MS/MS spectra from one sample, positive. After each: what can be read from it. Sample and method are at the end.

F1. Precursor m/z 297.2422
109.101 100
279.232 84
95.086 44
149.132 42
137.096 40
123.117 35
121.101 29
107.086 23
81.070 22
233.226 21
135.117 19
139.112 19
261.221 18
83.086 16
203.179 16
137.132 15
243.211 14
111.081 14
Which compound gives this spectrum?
Composition C18H33O3+; not identified further. Retention 10.2 min.
Fragment ions: m/z 279.232 C18H31O2+ (H2O lost) | m/z 261.221 C18H29O+ (2 H2O lost) | m/z 243.211 C18H27+ (3 H2O lost) | m/z 233.226 C17H29+ (CH2O2 + H2O lost) | m/z 203.179 C15H23+ (C3H10O3 lost) | m/z 149.132 C11H17+ | m/z 139.112 C9H15O+ | m/z 137.132 C10H17+ | m/z 123.117 C9H15+ | m/z 111.081 C7H11O+ | m/z 109.101 C8H13+ | m/z 107.086 C8H11+ | m/z 95.086 C7H11+ | m/z 83.086 C6H11+ | m/z 81.070 C6H9+

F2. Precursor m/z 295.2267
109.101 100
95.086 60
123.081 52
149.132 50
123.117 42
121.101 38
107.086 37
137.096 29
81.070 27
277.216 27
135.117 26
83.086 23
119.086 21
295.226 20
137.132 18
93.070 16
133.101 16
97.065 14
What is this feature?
Composition C18H31O3+; not identified further. Retention 10.2 min.
Fragment ions: m/z 295.226 C18H31O3+ precursor | m/z 149.132 C11H17+ | m/z 137.132 C10H17+ | m/z 123.117 C9H15+ | m/z 119.086 C9H11+ | m/z 109.101 C8H13+ | m/z 107.086 C8H11+ | m/z 97.065 C6H9O+ | m/z 95.086 C7H11+ | m/z 93.070 C7H9+ | m/z 83.086 C6H11+ | m/z 81.070 C6H9+

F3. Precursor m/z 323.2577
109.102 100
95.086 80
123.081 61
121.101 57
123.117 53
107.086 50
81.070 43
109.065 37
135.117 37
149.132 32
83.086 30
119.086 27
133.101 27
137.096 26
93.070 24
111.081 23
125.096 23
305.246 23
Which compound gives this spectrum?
Composition C20H35O3+; not identified further. Retention 10.2 min.
Fragment ions: m/z 149.132 C11H17+ | m/z 125.096 C8H13O+ | m/z 123.117 C9H15+ | m/z 119.086 C9H11+ | m/z 111.081 C7H11O+ | m/z 109.102 C8H13+ | m/z 109.065 C7H9O+ | m/z 107.086 C8H11+ | m/z 95.086 C7H11+ | m/z 93.070 C7H9+ | m/z 83.086 C6H11+ | m/z 81.070 C6H9+

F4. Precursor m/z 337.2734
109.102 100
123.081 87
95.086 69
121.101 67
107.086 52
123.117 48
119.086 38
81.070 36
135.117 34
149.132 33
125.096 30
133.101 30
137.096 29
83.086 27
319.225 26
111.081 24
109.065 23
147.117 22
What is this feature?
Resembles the [M+H]+ spectrum of FA 20:3 (m/z 307.2632); the precursor differs by +CH2O. (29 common, 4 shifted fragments) Ion C21H37O3+, neutral C21H36O3. The link is tentative. Retention 10.2 min.
Fragment ions: m/z 149.132 C11H17+ | m/z 147.117 C11H15+ | m/z 125.096 C8H13O+ | m/z 123.117 C9H15+ | m/z 119.086 C9H11+ | m/z 111.081 C7H11O+ | m/z 109.102 C8H13+ | m/z 109.065 C7H9O+ | m/z 107.086 C8H11+ | m/z 95.086 C7H11+ | m/z 83.086 C6H11+ | m/z 81.070 C6H9+

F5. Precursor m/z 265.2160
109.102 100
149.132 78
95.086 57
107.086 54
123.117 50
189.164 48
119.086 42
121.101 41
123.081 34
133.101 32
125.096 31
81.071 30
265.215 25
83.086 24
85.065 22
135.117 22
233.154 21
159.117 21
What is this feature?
Composition C17H29O2+; not identified further. Retention 10.2 min.
Fragment ions: m/z 265.215 C17H29O2+ precursor | m/z 189.164 C14H21+ (C3H8O2 lost) | m/z 149.132 C11H17+ | m/z 125.096 C8H13O+ | m/z 123.117 C9H15+ | m/z 119.086 C9H11+ | m/z 109.102 C8H13+ | m/z 107.086 C8H11+ | m/z 95.086 C7H11+ | m/z 85.065 C5H9O+ | m/z 83.086 C6H11+ | m/z 81.071 C6H9+

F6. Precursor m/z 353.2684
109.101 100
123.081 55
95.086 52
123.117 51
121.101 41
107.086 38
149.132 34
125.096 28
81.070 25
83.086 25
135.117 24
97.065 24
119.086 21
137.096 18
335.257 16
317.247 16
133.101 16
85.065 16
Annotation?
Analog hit: FA 18:2;O | [M+H]+ | delta +56.0262 | +C3H4O. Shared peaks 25, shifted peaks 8. Formula C21H36O4, [M+H]+. The scaffold is a hypothesis. Retention 10.2 min.
Fragment ions: m/z 149.132 C11H17+ | m/z 125.096 C8H13O+ | m/z 123.117 C9H15+ | m/z 119.086 C9H11+ | m/z 109.101 C8H13+ | m/z 107.086 C8H11+ | m/z 97.065 C6H9O+ | m/z 95.086 C7H11+ | m/z 85.065 C5H9O+ | m/z 83.086 C6H11+ | m/z 81.070 C6H9+

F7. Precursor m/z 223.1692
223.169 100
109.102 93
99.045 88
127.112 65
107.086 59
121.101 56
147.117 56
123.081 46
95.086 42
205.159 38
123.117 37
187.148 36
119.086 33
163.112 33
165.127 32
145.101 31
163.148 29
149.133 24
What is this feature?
Composition C14H23O2+; not identified further. Retention 10.2 min.
Fragment ions: m/z 223.169 C14H23O2+ precursor | m/z 205.159 C14H21O+ (H2O lost) | m/z 187.148 C14H19+ (2 H2O lost) | m/z 165.127 C11H17O+ (C3H6O lost) | m/z 163.148 C12H19+ (C2H4O2 lost) | m/z 163.112 C11H15O+ (C3H8O lost) | m/z 149.133 C11H17+ (C3H6O2 lost) | m/z 147.117 C11H15+ (C3H8O2 lost) | m/z 127.112 C8H15O+ (C6H8O lost) | m/z 123.117 C9H15+ | m/z 119.086 C9H11+ | m/z 109.102 C8H13+ | m/z 107.086 C8H11+ | m/z 99.045 C5H7O2+ | m/z 95.086 C7H11+

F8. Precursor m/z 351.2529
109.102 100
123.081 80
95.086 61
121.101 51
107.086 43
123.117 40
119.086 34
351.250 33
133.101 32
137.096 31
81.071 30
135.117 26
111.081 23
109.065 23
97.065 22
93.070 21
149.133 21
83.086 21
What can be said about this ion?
Composition C21H35O4+; not identified further. Retention 10.2 min.
Chance of each structure: CCC1OC(=O)C(C)C(O)C(C)C(O)C(C)CC(C)C(=O)C(C)=CC1C as [M+H-H2O]+ 0.06 | CCC1OC(=O)C(C)=CC(C)C(O)C(C)CC(C)C(=O)C(C)=CC1C as [M+H]+ 0.04 | not listed 0.90
Fragment ions: m/z 351.250 C21H35O4+ precursor | m/z 149.133 C11H17+ | m/z 123.117 C9H15+ | m/z 119.086 C9H11+ | m/z 111.081 C7H11O+ | m/z 109.102 C8H13+ | m/z 109.065 C7H9O+ | m/z 107.086 C8H11+ | m/z 97.065 C6H9O+ | m/z 95.086 C7H11+ | m/z 93.070 C7H9+ | m/z 83.086 C6H11+ | m/z 81.071 C6H9+

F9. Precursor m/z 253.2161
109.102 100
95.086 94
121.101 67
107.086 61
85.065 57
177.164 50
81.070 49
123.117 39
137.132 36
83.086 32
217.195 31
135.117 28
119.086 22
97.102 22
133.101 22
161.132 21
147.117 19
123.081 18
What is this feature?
Composition C16H29O2+; not identified further. Retention 10.2 min.
Fragment ions: m/z 217.195 C16H25+ (2 H2O lost) | m/z 177.164 C13H21+ (C3H8O2 lost) | m/z 137.132 C10H17+ | m/z 123.117 C9H15+ | m/z 119.086 C9H11+ | m/z 109.102 C8H13+ | m/z 107.086 C8H11+ | m/z 97.102 C7H13+ | m/z 95.086 C7H11+ | m/z 85.065 C5H9O+ | m/z 83.086 C6H11+ | m/z 81.070 C6H9+

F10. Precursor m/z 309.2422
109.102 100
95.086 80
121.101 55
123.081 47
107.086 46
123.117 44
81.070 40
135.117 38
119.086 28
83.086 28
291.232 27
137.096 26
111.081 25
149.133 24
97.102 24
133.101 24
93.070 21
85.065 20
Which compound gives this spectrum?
Composition C19H33O3+; not identified further. Retention 10.3 min.
Fragment ions: m/z 291.232 C19H31O2+ (H2O lost) | m/z 149.133 C11H17+ | m/z 123.117 C9H15+ | m/z 119.086 C9H11+ | m/z 111.081 C7H11O+ | m/z 109.102 C8H13+ | m/z 107.086 C8H11+ | m/z 97.102 C7H13+ | m/z 95.086 C7H11+ | m/z 93.070 C7H9+ | m/z 85.065 C5H9O+ | m/z 83.086 C6H11+ | m/z 81.070 C6H9+

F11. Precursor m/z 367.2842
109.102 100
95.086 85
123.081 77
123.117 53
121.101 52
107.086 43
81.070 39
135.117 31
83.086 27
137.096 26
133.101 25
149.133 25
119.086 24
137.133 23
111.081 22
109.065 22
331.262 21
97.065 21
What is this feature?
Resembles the [M+H-H2O]+ spectrum of FA 18:1;O2 (m/z 297.2424); the precursor differs by +C4H6O. 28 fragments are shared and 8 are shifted. Ion formula C22H39O4+. The link is tentative. Retention 10.3 min.
Fragment ions: m/z 149.133 C11H17+ | m/z 137.133 C10H17+ | m/z 123.117 C9H15+ | m/z 119.086 C9H11+ | m/z 111.081 C7H11O+ | m/z 109.102 C8H13+ | m/z 107.086 C8H11+ | m/z 97.065 C6H9O+ | m/z 95.086 C7H11+ | m/z 83.086 C6H11+ | m/z 81.070 C6H9+

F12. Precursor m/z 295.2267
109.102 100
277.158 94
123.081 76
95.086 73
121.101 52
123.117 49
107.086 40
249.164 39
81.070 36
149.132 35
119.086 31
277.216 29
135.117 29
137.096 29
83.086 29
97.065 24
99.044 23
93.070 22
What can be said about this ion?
Composition C18H31O3+; not identified further. Retention 10.3 min.
Fragment ions: m/z 277.216 C18H29O2+ (H2O lost) | m/z 149.132 C11H17+ | m/z 123.117 C9H15+ | m/z 119.086 C9H11+ | m/z 109.102 C8H13+ | m/z 107.086 C8H11+ | m/z 99.044 C5H7O2+ | m/z 97.065 C6H9O+ | m/z 95.086 C7H11+ | m/z 93.070 C7H9+ | m/z 83.086 C6H11+ | m/z 81.070 C6H9+

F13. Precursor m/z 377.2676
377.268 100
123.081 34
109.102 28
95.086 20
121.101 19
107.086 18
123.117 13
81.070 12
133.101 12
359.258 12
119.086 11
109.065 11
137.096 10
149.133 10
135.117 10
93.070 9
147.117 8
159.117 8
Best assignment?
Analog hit: 5-(1,2,4a,5-tetramethyl-7-oxo-3,4,8,8a-tetrahydro-2H-naphthalen-1-yl)-3-methylpentanoic acid | CC1=CC(=O)CC2C1(C)CCC(C)C2(C)CCC(C)CC(=O)O | [M+H]+ | delta +56.0262 | +C3H4O. 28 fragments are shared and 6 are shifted. So [M+H]+ of C23H36O4. The formula is firmer than the structure. Retention 10.3 min.
Fragment ions: m/z 377.268 C23H37O4+ precursor | m/z 159.117 C12H15+ | m/z 149.133 C11H17+ | m/z 147.117 C11H15+ | m/z 123.117 C9H15+ | m/z 119.086 C9H11+ | m/z 109.102 C8H13+ | m/z 109.065 C7H9O+ | m/z 107.086 C8H11+ | m/z 95.086 C7H11+ | m/z 93.070 C7H9+ | m/z 81.070 C6H9+

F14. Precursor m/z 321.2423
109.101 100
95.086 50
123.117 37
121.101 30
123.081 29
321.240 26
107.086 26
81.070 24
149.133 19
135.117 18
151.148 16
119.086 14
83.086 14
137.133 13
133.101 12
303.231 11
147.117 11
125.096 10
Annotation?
Composition C20H33O3+; not identified further. Retention 10.3 min.
Fragment ions: m/z 321.240 C20H33O3+ precursor | m/z 151.148 C11H19+ | m/z 149.133 C11H17+ | m/z 147.117 C11H15+ | m/z 137.133 C10H17+ | m/z 125.096 C8H13O+ | m/z 123.117 C9H15+ | m/z 119.086 C9H11+ | m/z 109.101 C8H13+ | m/z 107.086 C8H11+ | m/z 95.086 C7H11+ | m/z 83.086 C6H11+ | m/z 81.070 C6H9+

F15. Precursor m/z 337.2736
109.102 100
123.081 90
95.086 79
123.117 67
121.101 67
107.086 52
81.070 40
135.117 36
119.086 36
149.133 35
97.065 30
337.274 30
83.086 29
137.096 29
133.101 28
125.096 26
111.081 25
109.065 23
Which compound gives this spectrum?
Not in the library, but it fragments like FA 20:3 offset by +30.0106 = +CH2O. 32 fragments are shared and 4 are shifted. Likely C21H36O3, observed as [M+H]+. The formula is firmer than the structure. Retention 10.3 min.
Fragment ions: m/z 337.274 C21H37O3+ precursor | m/z 149.133 C11H17+ | m/z 125.096 C8H13O+ | m/z 123.117 C9H15+ | m/z 119.086 C9H11+ | m/z 111.081 C7H11O+ | m/z 109.102 C8H13+ | m/z 109.065 C7H9O+ | m/z 107.086 C8H11+ | m/z 97.065 C6H9O+ | m/z 95.086 C7H11+ | m/z 83.086 C6H11+ | m/z 81.070 C6H9+

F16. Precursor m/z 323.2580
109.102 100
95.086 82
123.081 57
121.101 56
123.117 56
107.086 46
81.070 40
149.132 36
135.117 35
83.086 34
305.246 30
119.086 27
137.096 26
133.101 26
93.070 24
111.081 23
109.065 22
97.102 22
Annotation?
Composition C20H35O3+; not identified further. Retention 10.3 min.
Fragment ions: m/z 149.132 C11H17+ | m/z 123.117 C9H15+ | m/z 119.086 C9H11+ | m/z 111.081 C7H11O+ | m/z 109.102 C8H13+ | m/z 109.065 C7H9O+ | m/z 107.086 C8H11+ | m/z 97.102 C7H13+ | m/z 95.086 C7H11+ | m/z 93.070 C7H9+ | m/z 83.086 C6H11+ | m/z 81.070 C6H9+

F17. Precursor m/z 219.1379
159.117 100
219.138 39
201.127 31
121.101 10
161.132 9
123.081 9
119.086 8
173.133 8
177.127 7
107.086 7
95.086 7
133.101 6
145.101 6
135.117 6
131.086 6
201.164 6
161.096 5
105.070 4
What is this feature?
Composition C14H19O2+; not identified further. Retention 10.3 min.
Fragment ions: m/z 219.138 C14H19O2+ precursor | m/z 201.127 C14H17O+ (H2O lost) | m/z 177.127 C12H17O+ (C2H2O lost) | m/z 173.133 C13H17+ (CH2O2 lost) | m/z 161.132 C12H17+ (C2H2O2 lost) | m/z 161.096 C11H13O+ (C3H6O lost) | m/z 159.117 C12H15+ (C2H4O2 lost) | m/z 131.086 C10H11+ (C4H8O2 lost) | m/z 119.086 C9H11+ | m/z 107.086 C8H11+ | m/z 105.070 C8H9+ | m/z 95.086 C7H11+

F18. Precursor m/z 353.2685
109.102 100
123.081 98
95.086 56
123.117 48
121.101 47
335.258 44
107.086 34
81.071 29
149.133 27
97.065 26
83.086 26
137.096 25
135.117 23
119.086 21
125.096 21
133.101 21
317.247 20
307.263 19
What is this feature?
Likely formula C21H36O4 ([M+H]+, ion C21H37O4+). Retention 10.3 min.
Fragment ions: m/z 335.258 C21H35O3+ (H2O lost) | m/z 307.263 C20H35O2+ (CH2O2 lost) | m/z 149.133 C11H17+ | m/z 125.096 C8H13O+ | m/z 123.117 C9H15+ | m/z 119.086 C9H11+ | m/z 109.102 C8H13+ | m/z 107.086 C8H11+ | m/z 97.065 C6H9O+ | m/z 95.086 C7H11+ | m/z 83.086 C6H11+ | m/z 81.071 C6H9+

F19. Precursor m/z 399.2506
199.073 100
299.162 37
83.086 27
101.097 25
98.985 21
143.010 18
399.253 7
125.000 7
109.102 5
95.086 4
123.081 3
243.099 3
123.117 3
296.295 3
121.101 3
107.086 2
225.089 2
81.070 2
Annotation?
Level 3: C18H39O7P | [M+H]+ | Tri(butoxyethyl)phosphate or isomer | CCCCOCCOP(=O)(OCCOCCCC)OCCOCCCC. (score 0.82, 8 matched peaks). Retention 10.3 min.
Fragment ions: m/z 399.253 C18H40O7P+ precursor | m/z 299.162 C12H28O6P+ | m/z 243.099 C8H20O6P+ | m/z 225.089 C8H18O5P+ | m/z 199.073 C6H16O5P+ | m/z 143.010 C2H8O5P+ | m/z 125.000 C2H6O4P+ | m/z 101.097 C6H13O+ | m/z 98.985 H4O4P+ | m/z 83.086 C6H11+

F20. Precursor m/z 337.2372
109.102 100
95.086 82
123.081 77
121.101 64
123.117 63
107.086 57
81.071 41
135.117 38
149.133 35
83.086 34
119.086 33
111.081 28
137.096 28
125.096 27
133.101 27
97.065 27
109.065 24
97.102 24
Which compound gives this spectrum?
Composition C20H33O4+; not identified further. Retention 10.3 min.
Fragment ions: m/z 149.133 C11H17+ | m/z 125.096 C8H13O+ | m/z 123.117 C9H15+ | m/z 119.086 C9H11+ | m/z 111.081 C7H11O+ | m/z 109.102 C8H13+ | m/z 109.065 C7H9O+ | m/z 107.086 C8H11+ | m/z 97.102 C7H13+ | m/z 97.065 C6H9O+ | m/z 95.086 C7H11+ | m/z 83.086 C6H11+ | m/z 81.071 C6H9+

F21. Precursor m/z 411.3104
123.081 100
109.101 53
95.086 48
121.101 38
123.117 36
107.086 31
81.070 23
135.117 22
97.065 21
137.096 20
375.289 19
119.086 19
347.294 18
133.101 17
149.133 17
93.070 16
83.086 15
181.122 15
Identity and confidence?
Likely formula C24H42O5 ([M+H]+, ion C24H43O5+). Retention 10.4 min.
Fragment ions: m/z 375.289 C24H39O3+ (2 H2O lost) | m/z 347.294 C23H39O2+ (CH2O2 + H2O lost) | m/z 181.122 C11H17O2+ | m/z 149.133 C11H17+ | m/z 123.117 C9H15+ | m/z 119.086 C9H11+ | m/z 109.101 C8H13+ | m/z 107.086 C8H11+ | m/z 97.065 C6H9O+ | m/z 95.086 C7H11+ | m/z 93.070 C7H9+ | m/z 83.086 C6H11+ | m/z 81.070 C6H9+

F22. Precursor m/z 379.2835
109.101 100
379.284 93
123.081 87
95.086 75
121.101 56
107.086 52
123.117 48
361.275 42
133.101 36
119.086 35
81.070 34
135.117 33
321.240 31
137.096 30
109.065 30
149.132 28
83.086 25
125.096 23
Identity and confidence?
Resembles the [M+H]+ spectrum of 6-Oxocativic acid (CC1=CC(=O)C2C(C)(C)CCCC2(C)C1CCC(C)CC(=O)O, m/z 321.2424); the precursor differs by +C3H6O. 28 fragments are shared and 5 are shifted. Ion C23H39O4+, neutral C23H38O4. The link is tentative. Retention 10.4 min.
Fragment ions: m/z 379.284 C23H39O4+ precursor | m/z 361.275 C23H37O3+ (H2O lost) | m/z 149.132 C11H17+ | m/z 123.117 C9H15+ | m/z 119.086 C9H11+ | m/z 109.101 C8H13+ | m/z 109.065 C7H9O+ | m/z 107.086 C8H11+ | m/z 95.086 C7H11+ | m/z 83.086 C6H11+ | m/z 81.070 C6H9+

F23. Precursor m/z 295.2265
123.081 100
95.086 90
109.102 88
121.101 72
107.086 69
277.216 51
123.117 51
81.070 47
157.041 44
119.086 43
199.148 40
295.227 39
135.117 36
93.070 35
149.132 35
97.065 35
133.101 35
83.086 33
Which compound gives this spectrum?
Composition C18H31O3+; not identified further. Retention 10.4 min.
Fragment ions: m/z 295.227 C18H31O3+ precursor | m/z 199.148 C15H19+ (C3H12O3 lost) | m/z 149.132 C11H17+ | m/z 123.117 C9H15+ | m/z 119.086 C9H11+ | m/z 109.102 C8H13+ | m/z 107.086 C8H11+ | m/z 97.065 C6H9O+ | m/z 95.086 C7H11+ | m/z 93.070 C7H9+ | m/z 83.086 C6H11+ | m/z 81.070 C6H9+

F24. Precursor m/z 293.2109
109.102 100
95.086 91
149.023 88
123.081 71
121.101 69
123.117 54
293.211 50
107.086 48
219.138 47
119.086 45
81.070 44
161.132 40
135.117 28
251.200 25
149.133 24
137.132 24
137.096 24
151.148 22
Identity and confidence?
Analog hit: 5-hydroxyculmorin | CC1(C)C(O)CCC2(C)C3C(O)CC2(C)C(O)C31 | [M+H-H2O]+ | delta +56.0262 | +C3H4O. (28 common, 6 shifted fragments) That gives C18H29O3+. The scaffold is a hypothesis. Retention 10.4 min.
Fragment ions: m/z 293.211 C18H29O3+ precursor | m/z 219.138 C14H19O2+ (C4H10O lost) | m/z 161.132 C12H17+ | m/z 149.133 C11H17+ | m/z 137.132 C10H17+ | m/z 123.117 C9H15+ | m/z 119.086 C9H11+ | m/z 109.102 C8H13+ | m/z 107.086 C8H11+ | m/z 95.086 C7H11+ | m/z 81.070 C6H9+

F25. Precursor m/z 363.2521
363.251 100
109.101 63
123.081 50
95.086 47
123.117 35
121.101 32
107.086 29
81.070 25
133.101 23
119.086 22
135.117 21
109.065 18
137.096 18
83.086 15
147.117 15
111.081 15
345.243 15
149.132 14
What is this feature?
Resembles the [M+H]+ spectrum of Canrenoic acid (CC12CCC(=O)C=C1C=CC1C2CCC2(C)C1CCC2(O)CCC(=O)O, m/z 359.2217); the precursor differs by +H4. 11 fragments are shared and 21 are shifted. Ion C22H35O4+, neutral C22H34O4. The formula is firmer than the structure. Retention 10.4 min.
Fragment ions: m/z 363.251 C22H35O4+ precursor | m/z 149.132 C11H17+ | m/z 147.117 C11H15+ | m/z 123.117 C9H15+ | m/z 119.086 C9H11+ | m/z 111.081 C7H11O+ | m/z 109.101 C8H13+ | m/z 109.065 C7H9O+ | m/z 107.086 C8H11+ | m/z 95.086 C7H11+ | m/z 83.086 C6H11+ | m/z 81.070 C6H9+

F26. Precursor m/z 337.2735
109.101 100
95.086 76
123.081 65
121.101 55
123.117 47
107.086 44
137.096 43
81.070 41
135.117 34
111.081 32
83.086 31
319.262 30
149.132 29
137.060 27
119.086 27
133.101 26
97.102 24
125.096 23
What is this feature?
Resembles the [M+H]+ spectrum of FA 20:3 (m/z 307.2632); the precursor differs by +CH2O. (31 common, 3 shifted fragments) So [M+H]+ of C21H36O3. The scaffold is a hypothesis. Retention 10.4 min.
Fragment ions: m/z 149.132 C11H17+ | m/z 125.096 C8H13O+ | m/z 123.117 C9H15+ | m/z 119.086 C9H11+ | m/z 111.081 C7H11O+ | m/z 109.101 C8H13+ | m/z 107.086 C8H11+ | m/z 97.102 C7H13+ | m/z 95.086 C7H11+ | m/z 83.086 C6H11+ | m/z 81.070 C6H9+

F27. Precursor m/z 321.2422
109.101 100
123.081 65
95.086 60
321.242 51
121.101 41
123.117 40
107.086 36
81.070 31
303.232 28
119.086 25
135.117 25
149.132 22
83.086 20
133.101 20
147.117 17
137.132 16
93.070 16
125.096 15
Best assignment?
Composition C20H33O3+; not identified further. Retention 10.4 min.
Fragment ions: m/z 321.242 C20H33O3+ precursor | m/z 303.232 C20H31O2+ (H2O lost) | m/z 149.132 C11H17+ | m/z 147.117 C11H15+ | m/z 137.132 C10H17+ | m/z 125.096 C8H13O+ | m/z 123.117 C9H15+ | m/z 119.086 C9H11+ | m/z 109.101 C8H13+ | m/z 107.086 C8H11+ | m/z 95.086 C7H11+ | m/z 93.070 C7H9+ | m/z 83.086 C6H11+ | m/z 81.070 C6H9+

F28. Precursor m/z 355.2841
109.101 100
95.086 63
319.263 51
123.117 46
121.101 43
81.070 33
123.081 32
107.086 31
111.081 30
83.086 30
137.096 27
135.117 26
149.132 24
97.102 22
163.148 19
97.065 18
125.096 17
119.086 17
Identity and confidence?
Composition C21H39O4+; not identified further. Retention 10.4 min.
Fragment ions: m/z 163.148 C12H19+ | m/z 149.132 C11H17+ | m/z 125.096 C8H13O+ | m/z 123.117 C9H15+ | m/z 119.086 C9H11+ | m/z 111.081 C7H11O+ | m/z 109.101 C8H13+ | m/z 107.086 C8H11+ | m/z 97.102 C7H13+ | m/z 97.065 C6H9O+ | m/z 95.086 C7H11+ | m/z 83.086 C6H11+ | m/z 81.070 C6H9+

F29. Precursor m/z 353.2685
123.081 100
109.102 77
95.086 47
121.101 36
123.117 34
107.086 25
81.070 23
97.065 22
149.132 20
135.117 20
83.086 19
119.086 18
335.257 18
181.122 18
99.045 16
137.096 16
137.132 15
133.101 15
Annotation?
Likely formula C21H36O4 ([M+H]+, ion C21H37O4+). Retention 10.4 min.
Fragment ions: m/z 181.122 C11H17O2+ | m/z 149.132 C11H17+ | m/z 137.132 C10H17+ | m/z 123.117 C9H15+ | m/z 119.086 C9H11+ | m/z 109.102 C8H13+ | m/z 107.086 C8H11+ | m/z 99.045 C5H7O2+ | m/z 97.065 C6H9O+ | m/z 95.086 C7H11+ | m/z 83.086 C6H11+ | m/z 81.070 C6H9+

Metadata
Source given for the study: environmental samples
Mass spectrometer: Q Exactive
Method: positive mode
Material: seawater dissolved organic matter
Extract: PPL solid-phase extraction
Dataset: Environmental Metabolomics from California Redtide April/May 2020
